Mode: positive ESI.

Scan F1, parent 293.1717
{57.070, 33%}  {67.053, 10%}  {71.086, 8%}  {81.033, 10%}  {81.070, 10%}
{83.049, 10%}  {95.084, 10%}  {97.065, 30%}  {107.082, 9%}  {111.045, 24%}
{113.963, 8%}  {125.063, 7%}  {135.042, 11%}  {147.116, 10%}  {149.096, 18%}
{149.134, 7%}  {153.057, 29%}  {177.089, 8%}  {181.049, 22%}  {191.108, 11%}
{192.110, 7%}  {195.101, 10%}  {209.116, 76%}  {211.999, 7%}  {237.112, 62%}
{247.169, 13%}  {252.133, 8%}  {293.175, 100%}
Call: The ion is C17H25O4+. tR 23.6 min.
Peaks: 57.070 = C4H9+ | 67.053 = C5H7+ | 71.086 = C5H11+ | 81.070 = C6H9+ | 83.049 = C5H7O+ | 97.065 = C6H9O+ | 111.045 = C6H7O2+ | 147.116 = C11H15+ | 149.096 = C10H13O+ | 191.108 = C12H15O2+ | 195.101 = C11H15O3+ (loss of C6H10O) | 209.116 = C12H17O3+ (loss of C5H8O) | 237.112 = C13H17O4+ (loss of C4H8) | 247.169 = C16H23O2+ (loss of CH2O2) | 293.175 = C17H25O4+ precursor

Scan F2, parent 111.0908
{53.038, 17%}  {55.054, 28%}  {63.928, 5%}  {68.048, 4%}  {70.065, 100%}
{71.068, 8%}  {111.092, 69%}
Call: The ion is C6H11N2+. tR 24.5 min.
Peaks: 55.054 = C4H7+ (loss of C2H4N2) | 70.065 = C4H8N+ (loss of C2H3N) | 111.092 = C6H11N2+ precursor

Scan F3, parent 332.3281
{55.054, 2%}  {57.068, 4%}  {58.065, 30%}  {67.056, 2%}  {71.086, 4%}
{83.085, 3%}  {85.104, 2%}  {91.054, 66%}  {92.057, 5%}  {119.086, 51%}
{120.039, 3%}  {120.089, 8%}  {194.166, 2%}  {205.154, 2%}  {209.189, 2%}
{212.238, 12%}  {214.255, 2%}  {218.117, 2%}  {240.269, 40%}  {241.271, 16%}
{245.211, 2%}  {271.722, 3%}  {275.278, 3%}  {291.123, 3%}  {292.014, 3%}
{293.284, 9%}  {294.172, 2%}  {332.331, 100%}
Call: The ion is C23H42N+. tR 24.9 min.
Peaks: 58.065 = C3H8N+ | 71.086 = C5H11+ | 91.054 = C7H7+ | 119.086 = C9H11+ | 212.238 = C14H30N+ | 240.269 = C16H34N+ (loss of C7H8) | 332.331 = C23H42N+ precursor

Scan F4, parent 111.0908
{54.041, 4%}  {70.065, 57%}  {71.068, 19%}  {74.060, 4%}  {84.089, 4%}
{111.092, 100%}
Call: The ion is C6H11N2+. tR 23.9 min.
Peaks: 70.065 = C4H8N+ (loss of C2H3N) | 111.092 = C6H11N2+ precursor

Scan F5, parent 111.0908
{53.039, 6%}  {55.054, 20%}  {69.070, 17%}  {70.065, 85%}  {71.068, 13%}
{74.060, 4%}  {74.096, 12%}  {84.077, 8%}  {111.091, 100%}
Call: The ion is C6H11N2+. tR 24.9 min.
Peaks: 53.039 = C4H5+ (loss of C2H6N2) | 55.054 = C4H7+ (loss of C2H4N2) | 69.070 = C5H9+ (loss of CH2N2) | 70.065 = C4H8N+ (loss of C2H3N) | 111.091 = C6H11N2+ precursor

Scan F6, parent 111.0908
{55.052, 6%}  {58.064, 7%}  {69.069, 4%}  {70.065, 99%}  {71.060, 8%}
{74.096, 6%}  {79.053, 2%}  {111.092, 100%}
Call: The ion is C6H11N2+. tR 24.9 min.
Peaks: 58.064 = C3H8N+ (loss of C3H3N) | 70.065 = C4H8N+ (loss of C2H3N) | 71.060 = C3H7N2+ (loss of C3H4) | 111.092 = C6H11N2+ precursor

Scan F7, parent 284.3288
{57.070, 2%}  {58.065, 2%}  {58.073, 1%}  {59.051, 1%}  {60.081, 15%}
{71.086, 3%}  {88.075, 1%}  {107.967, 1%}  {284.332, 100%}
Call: Ion C19H42N+, likely [M]+ of C19H42N; structure open. Class: Organonitrogen compounds. tR 25.1 min.
Candidates for C19H42N [M]+, with the chance of each: cetrimonium, CCCCCCCCCCCCCCCC[N+](C)(C)C, p=0.17 | other, p=0.83
Peaks: 57.070 = C4H9+ | 58.065 = C3H8N+ | 60.081 = C3H10N+ | 71.086 = C5H11+ | 284.332 = C19H42N+ precursor

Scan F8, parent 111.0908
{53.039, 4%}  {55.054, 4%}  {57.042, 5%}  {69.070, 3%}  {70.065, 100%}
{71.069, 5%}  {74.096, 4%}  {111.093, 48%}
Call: The ion is C6H11N2+. tR 24.5 min.
Peaks: 53.039 = C4H5+ (loss of C2H6N2) | 55.054 = C4H7+ (loss of C2H4N2) | 70.065 = C4H8N+ (loss of C2H3N) | 111.093 = C6H11N2+ precursor

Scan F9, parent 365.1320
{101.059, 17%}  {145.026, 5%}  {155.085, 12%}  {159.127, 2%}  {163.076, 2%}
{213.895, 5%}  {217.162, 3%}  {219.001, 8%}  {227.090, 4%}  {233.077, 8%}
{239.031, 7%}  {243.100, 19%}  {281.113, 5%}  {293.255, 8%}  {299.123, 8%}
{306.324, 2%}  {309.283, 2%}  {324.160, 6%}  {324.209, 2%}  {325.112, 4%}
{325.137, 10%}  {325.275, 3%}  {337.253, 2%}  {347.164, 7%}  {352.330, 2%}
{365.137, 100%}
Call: Unknown. tR 23.5 min.

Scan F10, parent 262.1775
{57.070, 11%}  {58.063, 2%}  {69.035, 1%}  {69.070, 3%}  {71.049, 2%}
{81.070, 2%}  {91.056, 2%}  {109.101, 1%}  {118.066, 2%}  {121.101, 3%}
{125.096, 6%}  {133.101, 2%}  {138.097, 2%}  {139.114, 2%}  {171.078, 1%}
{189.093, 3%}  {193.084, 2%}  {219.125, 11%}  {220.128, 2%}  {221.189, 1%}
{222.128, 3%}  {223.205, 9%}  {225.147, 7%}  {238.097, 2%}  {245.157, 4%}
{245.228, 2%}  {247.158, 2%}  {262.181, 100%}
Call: The ion is C16H24NO2+. tR 23.1 min.
Peaks: 57.070 = C4H9+ | 69.070 = C5H9+ | 71.049 = C4H7O+ | 81.070 = C6H9+ | 109.101 = C8H13+ | 118.066 = C8H8N+ | 121.101 = C9H13+ | 125.096 = C8H13O+ | 133.101 = C10H13+ | 219.125 = C13H17NO2+• | 247.158 = C15H21NO2+• | 262.181 = C16H24NO2+ precursor

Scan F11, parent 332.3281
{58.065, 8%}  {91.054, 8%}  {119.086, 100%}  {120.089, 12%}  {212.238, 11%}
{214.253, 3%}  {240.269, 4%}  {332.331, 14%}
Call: The ion is C23H42N+. Class: Benzene and substituted derivatives. tR 24.0 min.
Peaks: 58.065 = C3H8N+ | 91.054 = C7H7+ | 119.086 = C9H11+ | 212.238 = C14H30N+ | 240.269 = C16H34N+ (loss of C7H8) | 332.331 = C23H42N+ precursor

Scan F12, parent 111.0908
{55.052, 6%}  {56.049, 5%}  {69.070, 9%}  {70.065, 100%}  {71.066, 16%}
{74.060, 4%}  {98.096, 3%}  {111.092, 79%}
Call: The ion is C6H11N2+. tR 25.0 min.
Peaks: 56.049 = C3H6N+ (loss of C3H5N) | 69.070 = C5H9+ (loss of CH2N2) | 70.065 = C4H8N+ (loss of C2H3N) | 111.092 = C6H11N2+ precursor

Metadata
Organism: Streptomyces sp.
Sample metadata: strain: CBMAI 2043; material: culture broth
Study: Endophytic Streptomyces sp. CBMAI 2043
Tags: Streptomyces, endophytic, Citrus
